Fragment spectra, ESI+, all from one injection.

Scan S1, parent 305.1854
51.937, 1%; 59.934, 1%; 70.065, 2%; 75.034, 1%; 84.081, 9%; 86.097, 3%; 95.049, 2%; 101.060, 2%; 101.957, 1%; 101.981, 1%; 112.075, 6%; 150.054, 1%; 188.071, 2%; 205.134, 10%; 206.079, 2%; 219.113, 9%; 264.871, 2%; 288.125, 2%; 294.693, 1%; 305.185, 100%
Composition C17H25N2O3+; not identified further. Retention time: 2.3 min.
Peaks: 70.065 C4H8N+ | 84.081 C5H10N+ | 86.097 C5H12N+ | 95.049 C6H7O+ | 101.060 C5H9O2+ | 112.075 C6H10NO+ loss of C11H15NO2 | 150.054 C8H8NO2+ loss of C9H17NO | 188.071 C11H10NO2+ loss of C6H15NO | 205.134 C12H17N2O+ loss of C5H8O2 | 219.113 C12H15N2O2+ loss of C5H10O | 305.185 C17H25N2O3+ precursor

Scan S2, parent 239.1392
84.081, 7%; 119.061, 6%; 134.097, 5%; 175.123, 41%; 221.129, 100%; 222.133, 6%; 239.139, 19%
Ion C12H19N2O3+, likely [M+H]+ of C12H18N2O3; structure open. Retention time: 2.3 min.
Peaks: 84.081 C5H10N+ loss of C7H9NO3 | 119.061 C7H7N2+ loss of C5H12O3 | 134.097 C9H12N+ loss of C3H7NO3 | 175.123 C11H15N2+ loss of CH2O2 + H2O | 221.129 C12H17N2O2+ loss of H2O | 239.139 C12H19N2O3+ precursor

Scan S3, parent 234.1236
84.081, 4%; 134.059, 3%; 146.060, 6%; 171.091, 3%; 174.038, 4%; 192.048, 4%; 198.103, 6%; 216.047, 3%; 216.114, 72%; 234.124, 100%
Best ion formula, uncertain: C12H16N3O2+. Retention time: 2.3 min.
Peaks: 84.081 C5H10N+ loss of C7H6N2O2 | 146.060 C9H8NO+ loss of C3H8N2O | 171.091 C11H11N2+ loss of CH5NO2 | 198.103 C12H12N3+ loss of 2 H2O | 216.114 C12H14N3O+ loss of H2O | 234.124 C12H16N3O2+ precursor

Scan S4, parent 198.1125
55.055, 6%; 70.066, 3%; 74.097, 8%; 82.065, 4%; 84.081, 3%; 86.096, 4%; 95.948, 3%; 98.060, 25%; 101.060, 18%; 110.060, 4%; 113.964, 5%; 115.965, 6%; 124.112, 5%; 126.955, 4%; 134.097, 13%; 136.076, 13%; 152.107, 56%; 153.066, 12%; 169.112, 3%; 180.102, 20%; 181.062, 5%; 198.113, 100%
Composition C10H16NO3+; not identified further. Retention time: 2.3 min.
Peaks: 55.055 C4H7+ loss of C6H9NO3 | 70.066 C4H8N+ loss of C6H8O3 | 74.097 C4H12N+ loss of C6H4O3 | 82.065 C5H8N+ loss of C5H8O3 | 84.081 C5H10N+ loss of C5H6O3 | 86.096 C5H12N+ loss of C5H4O3 | 98.060 C5H8NO+ loss of C5H8O2 | 101.060 C5H9O2+ loss of C5H7NO | 110.060 C6H8NO+ loss of C4H8O2 | 124.112 C8H14N+ loss of C2H2O3 | 134.097 C9H12N+ loss of CH2O2 + H2O | 136.076 C8H10NO+ loss of C2H6O2 | 152.107 C9H14NO+ loss of CH2O2 | 180.102 C10H14NO2+ loss of H2O | 198.113 C10H16NO3+ precursor

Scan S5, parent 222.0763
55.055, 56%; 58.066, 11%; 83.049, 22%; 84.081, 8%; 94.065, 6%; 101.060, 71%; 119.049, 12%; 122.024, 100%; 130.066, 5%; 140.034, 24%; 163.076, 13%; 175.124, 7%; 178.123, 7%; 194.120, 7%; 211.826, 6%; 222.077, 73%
Composition C11H12NO4+; not identified further. Another ion of the same compound would help confirm this. Retention time: 2.3 min.
Peaks: 55.055 C4H7+ loss of C7H5NO4 | 58.066 C3H8N+ loss of C8H4O4 | 83.049 C5H7O+ loss of C6H5NO3 | 94.065 C6H8N+ loss of C5H4O4 | 101.060 C5H9O2+ loss of C6H3NO2 | 119.049 C8H7O+ loss of C3H5NO3 | 122.024 C6H4NO2+ loss of C5H8O2 | 130.066 C9H8N+ loss of C2H4O4 | 140.034 C6H6NO3+ loss of C5H6O | 163.076 C10H11O2+ loss of CHNO2 | 222.077 C11H12NO4+ precursor

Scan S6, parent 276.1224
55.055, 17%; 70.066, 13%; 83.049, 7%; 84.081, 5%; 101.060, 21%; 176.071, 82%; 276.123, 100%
Composition C15H18NO4+; not identified further. Retention time: 2.3 min.
Peaks: 55.055 C4H7+ | 70.066 C4H8N+ | 83.049 C5H7O+ loss of C10H11NO3 | 84.081 C5H10N+ loss of C10H8O4 | 101.060 C5H9O2+ loss of C10H9NO2 | 176.071 C10H10NO2+ loss of C5H8O2 | 276.123 C15H18NO4+ precursor

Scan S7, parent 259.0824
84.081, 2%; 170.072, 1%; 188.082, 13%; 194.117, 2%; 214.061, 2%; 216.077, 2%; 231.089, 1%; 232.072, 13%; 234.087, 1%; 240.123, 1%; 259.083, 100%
Ion C12H11N4O3+, likely [M+H]+ of C12H10N4O3; structure open. Likely class: Pteridines and derivatives. Retention time: 2.4 min.
Peaks: 170.072 C10H8N3+ loss of C2H3NO3 | 188.082 C10H10N3O+ loss of C2HNO2 | 214.061 C11H8N3O2+ loss of CH3NO | 216.077 C11H10N3O2+ loss of HNCO | 231.089 C11H11N4O2+ loss of CO | 232.072 C11H10N3O3+ loss of HCN | 259.083 C12H11N4O3+ precursor
Structure candidates for C12H10N4O3 [M+H]+, most likely first: 8-methoxy-7-methyl-1H-benzo[g]pteridine-2,4-dione, COc1cc2nc3[nH]c(=O)[nH]c(=O)c3nc2cc1C, p=9% | 11-hydroxylumichrome, Cc1cc2nc3[nH]c(=O)[nH]c(=O)c3nc2cc1CO, p=7% | none of these, p=84%

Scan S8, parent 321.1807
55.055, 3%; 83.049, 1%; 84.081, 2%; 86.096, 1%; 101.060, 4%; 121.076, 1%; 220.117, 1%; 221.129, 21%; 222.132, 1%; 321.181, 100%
Formula only (level 4): C17H24N2O4, [M+H]+. Retention time: 2.4 min.
Peaks: 55.055 C4H7+ | 83.049 C5H7O+ | 84.081 C5H10N+ | 86.096 C5H12N+ | 101.060 C5H9O2+ | 121.076 C7H9N2+ | 221.129 C12H17N2O2+ loss of C5H8O2 | 321.181 C17H25N2O4+ precursor

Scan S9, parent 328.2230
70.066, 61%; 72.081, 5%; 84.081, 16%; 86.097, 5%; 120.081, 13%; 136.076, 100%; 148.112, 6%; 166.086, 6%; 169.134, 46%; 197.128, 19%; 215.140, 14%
Ion C16H30N3O4+, likely [M+H]+ of C16H29N3O4; structure open. Retention time: 2.4 min.
Peaks: 70.066 C4H8N+ | 72.081 C4H10N+ | 84.081 C5H10N+ | 86.097 C5H12N+ | 120.081 C8H10N+ | 136.076 C8H10NO+ loss of C8H20N2O3 | 148.112 C10H14N+ loss of C6H16N2O4 | 166.086 C9H12NO2+ loss of C7H18N2O2 | 169.134 C9H17N2O+ loss of C7H13NO3 | 197.128 C10H17N2O2+ loss of C6H13NO2 | 215.140 C10H19N2O3+ loss of C6H11NO
Structure candidates for C16H29N3O4 [M+H]+, most likely first: Pro-Val-Ile, CCC(C)C(NC(=O)C(NC(=O)C1CCCN1)C(C)C)C(=O)O, p=8% | Diprotin B, CC(C)CC(NC(=O)C1CCCN1C(=O)C(N)C(C)C)C(=O)O, p=5% | none of these, p=87%

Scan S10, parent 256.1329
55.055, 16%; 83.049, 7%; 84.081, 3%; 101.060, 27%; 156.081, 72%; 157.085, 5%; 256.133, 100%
Ion C16H18NO2+, likely [M]+ of C16H18NO2; structure open. Likely class: Pyridines and derivatives. Retention time: 2.4 min.
Peaks: 55.055 C4H7+ | 83.049 C5H7O+ loss of C11H11NO | 84.081 C5H10N+ loss of C11H8O2 | 101.060 C5H9O2+ loss of C11H9N | 156.081 C11H10N+ loss of C5H8O2 | 256.133 C16H18NO2+ precursor
Structure candidates for C16H18NO2 [M]+, most likely first: O=C(O)CCCC[n+]1ccc(-c2ccccc2)cc1 (in silico), p=18% | O=C(O)CCCC[n+]1cccc(-c2ccccc2)c1 (in silico), p=3% | none of these, p=79%

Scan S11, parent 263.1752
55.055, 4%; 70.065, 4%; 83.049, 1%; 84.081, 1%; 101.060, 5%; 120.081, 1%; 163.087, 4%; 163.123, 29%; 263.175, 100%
Composition C15H23N2O2+; not identified further. Retention time: 2.4 min.
Peaks: 55.055 C4H7+ | 70.065 C4H8N+ loss of C11H15NO2 | 83.049 C5H7O+ loss of C10H16N2O | 84.081 C5H10N+ loss of C10H13NO2 | 101.060 C5H9O2+ loss of C10H14N2 | 120.081 C8H10N+ loss of C7H13NO2 | 163.087 C9H11N2O+ loss of C6H12O | 163.123 C10H15N2+ loss of C5H8O2 | 263.175 C15H23N2O2+ precursor
Structure candidates, most likely first: CN1CCCC1c1ccc[n+](CCCCC(=O)O)c1 as [M]+ (in silico), p=10% | 5-hydroxy-1-(4-phenylpiperazin-1-yl)pentan-1-one, O=C(CCCCO)N1CCN(c2ccccc2)CC1 as [M+H]+, p=5% | O=C(CCCCO)N1CCCCC1c1cccnc1 as [M+H]+ (in silico), p=3% | none of these, p=82%

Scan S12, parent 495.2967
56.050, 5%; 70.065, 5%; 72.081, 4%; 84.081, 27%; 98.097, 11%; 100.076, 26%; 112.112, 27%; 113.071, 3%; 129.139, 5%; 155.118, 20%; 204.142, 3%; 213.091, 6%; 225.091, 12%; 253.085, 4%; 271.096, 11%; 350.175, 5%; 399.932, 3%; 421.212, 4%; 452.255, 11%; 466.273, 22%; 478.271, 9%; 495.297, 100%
Ion C28H39N4O4+, likely [M+H]+ of C28H38N4O4; structure open. Retention time: 2.5 min.
Peaks: 56.050 C3H6N+ | 70.065 C4H8N+ | 72.081 C4H10N+ | 84.081 C5H10N+ | 98.097 C6H12N+ | 100.076 C5H10NO+ | 112.112 C7H14N+ | 113.071 C5H9N2O+ | 129.139 C7H17N2+ | 155.118 C8H15N2O+ | 213.091 C14H13O2+ | 225.091 C15H13O2+ | 253.085 C16H13O3+ | 271.096 C16H15O4+ | 350.175 C22H24NO3+ loss of C6H15N3O | 421.212 C25H29N2O4+ loss of C3H10N2 | 452.255 C26H34N3O4+ loss of C2H5N | 466.273 C27H36N3O4+ loss of CH3N | 478.271 C28H36N3O4+ loss of NH3 | 495.297 C28H39N4O4+ precursor
Structure candidates for C28H38N4O4 [M+H]+, most likely first: O=C1CC2NCCCNCCCCN(CCCN1)C(=O)CCc1ccc(O)c(c1)Oc1ccc2cc1 (in silico), p=17% | O=C1CC2NCCCNCCCCN(CCCN1)C(=O)C(Cc1ccc(O)cc1)c1cc2ccc1O (in silico), p=3% | none of these, p=80%

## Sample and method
Organism: Rattus norvegicus
Instrument: Q Exactive
Preparation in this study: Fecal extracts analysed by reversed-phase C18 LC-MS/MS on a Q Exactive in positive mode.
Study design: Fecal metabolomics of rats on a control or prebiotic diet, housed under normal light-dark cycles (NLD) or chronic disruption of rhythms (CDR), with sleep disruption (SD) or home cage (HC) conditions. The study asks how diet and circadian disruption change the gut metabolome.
Treatment: prebiotic diet
Material: feces
Project: ONR Primary - Rat - fecal
Accession: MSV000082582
